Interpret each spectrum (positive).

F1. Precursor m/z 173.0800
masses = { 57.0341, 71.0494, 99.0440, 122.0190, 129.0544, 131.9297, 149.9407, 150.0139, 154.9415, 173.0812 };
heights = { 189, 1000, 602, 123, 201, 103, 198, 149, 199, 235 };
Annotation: The ion is C8H13O4+. Retention time: 0.5 min.
Peaks: 57.0341 C3H5O+; 71.0494 C4H7O+; 99.0440 C5H7O2+ (loss of C3H6O2); 129.0544 C6H9O3+ (loss of C2H4O); 173.0812 precursor
Ranked candidates for C8H14O5 [M+H-H2O]+: 2,3-dihydroxypropyl 5-oxopentanoate, O=CCCCC(=O)OCC(O)CO, p=22%; 1,3-dihydroxypropan-2-yl 4-oxopentanoate, CC(=O)CCC(=O)OC(CO)CO, p=3%; none of these, p=75%

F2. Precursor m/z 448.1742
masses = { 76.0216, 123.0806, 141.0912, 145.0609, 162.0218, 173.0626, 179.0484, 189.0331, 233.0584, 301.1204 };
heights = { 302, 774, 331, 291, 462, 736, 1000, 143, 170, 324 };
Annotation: The ion is C18H30N3O8S+. Retention time: 1.6 min.
Peaks: 76.0216 C2H6NS+; 123.0806 C8H11O+; 141.0912 C8H13O2+; 145.0609 C5H9N2O3+; 162.0218 C5H8NO3S+; 173.0626 C8H13O2S+; 233.0584 C8H13N2O4S+; 301.1204 C13H21N2O4S+

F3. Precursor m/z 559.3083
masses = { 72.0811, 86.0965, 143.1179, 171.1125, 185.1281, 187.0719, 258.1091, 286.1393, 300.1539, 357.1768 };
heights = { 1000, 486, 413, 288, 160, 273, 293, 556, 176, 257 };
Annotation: Likely formula C24H42N6O9 ([M+H]+, ion C24H43N6O9+). Retention time: 2.2 min.
Peaks: 72.0811 C4H10N+; 86.0965 C5H12N+; 143.1179 C7H15N2O+; 171.1125 C8H15N2O2+; 185.1281 C9H17N2O2+; 258.1091 C10H16N3O5+; 286.1393 C12H20N3O5+; 300.1539 C11H20N6O4+•; 357.1768 C15H25N4O6+

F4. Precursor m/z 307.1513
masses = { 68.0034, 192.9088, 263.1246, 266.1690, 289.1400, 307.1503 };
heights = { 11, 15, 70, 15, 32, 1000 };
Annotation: The ion is C15H24NaO5+. Retention time: 2.5 min.
Peaks: 263.1246 C13H20NaO4+ (loss of C2H4O); 289.1400 C15H22NaO4+ (loss of H2O); 307.1503 precursor

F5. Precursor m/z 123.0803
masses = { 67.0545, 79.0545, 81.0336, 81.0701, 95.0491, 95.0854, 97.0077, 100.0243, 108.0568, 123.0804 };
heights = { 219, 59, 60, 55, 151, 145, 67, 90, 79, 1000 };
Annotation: The ion is C8H11O+. Retention time: 2.8 min.
Peaks: 67.0545 C5H7+ (loss of C3H4O); 79.0545 C6H7+ (loss of C2H4O); 81.0336 C5H5O+ (loss of C3H6); 81.0701 C6H9+ (loss of C2H2O); 95.0491 C6H7O+ (loss of C2H4); 95.0854 C7H11+ (loss of CO); 108.0568 C7H8O+•; 123.0804 precursor

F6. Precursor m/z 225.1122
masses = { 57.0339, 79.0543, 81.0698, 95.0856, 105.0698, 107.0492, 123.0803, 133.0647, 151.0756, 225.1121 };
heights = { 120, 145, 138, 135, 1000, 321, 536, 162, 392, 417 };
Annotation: The ion is C12H17O4+. Retention time: 2.9 min.
Peaks: 57.0339 C3H5O+; 79.0543 C6H7+; 81.0698 C6H9+; 95.0856 C7H11+; 105.0698 C8H9+; 107.0492 C7H7O+; 123.0803 C8H11O+; 133.0647 C9H9O+ (loss of C3H8O3); 151.0756 C9H11O2+ (loss of C3H6O2); 225.1121 precursor

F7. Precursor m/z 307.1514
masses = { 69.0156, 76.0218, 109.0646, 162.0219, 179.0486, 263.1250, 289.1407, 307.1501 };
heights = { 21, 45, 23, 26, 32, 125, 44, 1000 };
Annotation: The ion is C15H24NaO5+. Retention time: 3.1 min.
Peaks: 109.0646 C7H9O+; 263.1250 C13H20NaO4+ (loss of C2H4O); 289.1407 C15H22NaO4+ (loss of H2O); 307.1501 precursor
Ranked candidates for C15H24O5 [M+Na]+: Dihydroartemisinin, CC1CCC2C(C)C(O)OC3OC4(C)CCC1C32OO4, p=10%; 5-hexyl-3-(3-hydroxybutanoyl)-5-methyloxolane-2,4-dione, CCCCCCC1(C)OC(=O)C(C(=O)CC(C)O)C1=O, p=4%; none of these, p=86%

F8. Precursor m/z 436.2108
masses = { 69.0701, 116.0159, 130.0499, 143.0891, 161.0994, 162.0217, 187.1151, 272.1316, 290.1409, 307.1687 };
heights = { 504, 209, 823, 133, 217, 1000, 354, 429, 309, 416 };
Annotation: Likely formula C18H33N3O7S ([M+H]+, ion C18H34N3O7S+). Class: Carboxylic acids and derivatives. Retention time: 3.2 min.
Peaks: 69.0701 C5H9+; 116.0159 C4H6NOS+; 130.0499 C5H8NO3+; 143.0891 C8H15S+; 161.0994 C8H17OS+; 162.0217 C5H8NO3S+; 187.1151 C10H19OS+; 272.1316 C13H22NO3S+; 290.1409 C13H24NO4S+; 307.1687 C13H27N2O4S+

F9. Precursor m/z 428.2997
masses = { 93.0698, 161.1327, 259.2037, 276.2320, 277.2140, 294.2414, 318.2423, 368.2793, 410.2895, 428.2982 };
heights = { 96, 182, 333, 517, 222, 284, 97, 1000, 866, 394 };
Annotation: Likely formula C23H41NO6 ([M+H]+, ion C23H42NO6+). Retention time: 4.0 min.
Peaks: 93.0698 C7H9+; 161.1327 C12H17+; 276.2320 C18H30NO+; 294.2414 C18H32NO2+; 318.2423 C20H32NO2+; 368.2793 C21H38NO4+ (loss of C2H4O2); 410.2895 C23H40NO5+ (loss of H2O); 428.2982 precursor

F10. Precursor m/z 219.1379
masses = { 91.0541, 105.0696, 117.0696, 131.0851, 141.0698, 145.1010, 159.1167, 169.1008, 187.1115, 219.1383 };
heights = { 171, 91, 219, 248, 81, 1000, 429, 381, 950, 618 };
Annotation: The ion is C14H19O2+. Retention time: 4.0 min.
Peaks: 91.0541 C7H7+; 105.0696 C8H9+; 117.0696 C9H9+; 131.0851 C10H11+ (loss of C4H8O2); 141.0698 C11H9+ (loss of C3H10O2); 145.1010 C11H13+ (loss of C3H6O2); 159.1167 C12H15+ (loss of C2H4O2); 169.1008 C13H13+ (loss of CH6O2); 187.1115 C13H15O+ (loss of CH4O); 219.1383 precursor

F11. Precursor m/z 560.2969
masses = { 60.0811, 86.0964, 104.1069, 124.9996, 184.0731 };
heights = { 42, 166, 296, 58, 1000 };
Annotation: Best formula C27H46NO9P as [M+H]+; not identified further. Retention time: 4.1 min.
Peaks: 60.0811 C3H10N+; 86.0964 C5H12N+; 104.1069 C5H14NO+; 124.9996 C2H6O4P+; 184.0731 C5H15NO4P+

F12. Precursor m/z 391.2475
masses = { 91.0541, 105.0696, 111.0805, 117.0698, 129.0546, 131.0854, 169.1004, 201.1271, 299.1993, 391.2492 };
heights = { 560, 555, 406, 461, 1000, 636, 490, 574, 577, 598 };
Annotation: The ion is C23H35O5+. Retention time: 4.4 min.
Peaks: 91.0541 C7H7+; 105.0696 C8H9+; 111.0805 C7H11O+; 117.0698 C9H9+; 129.0546 C6H9O3+; 131.0854 C10H11+; 169.1004 C13H13+; 201.1271 C14H17O+; 299.1993 C20H27O2+ (loss of C3H8O3); 391.2492 precursor

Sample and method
Species: Mus musculus
Acquired on: Q Exactive
Preparation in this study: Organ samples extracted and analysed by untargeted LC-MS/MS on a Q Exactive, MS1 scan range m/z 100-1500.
Material: heart
Sex: female
Title: ABX 3D Mouse Plates 22-28
MassIVE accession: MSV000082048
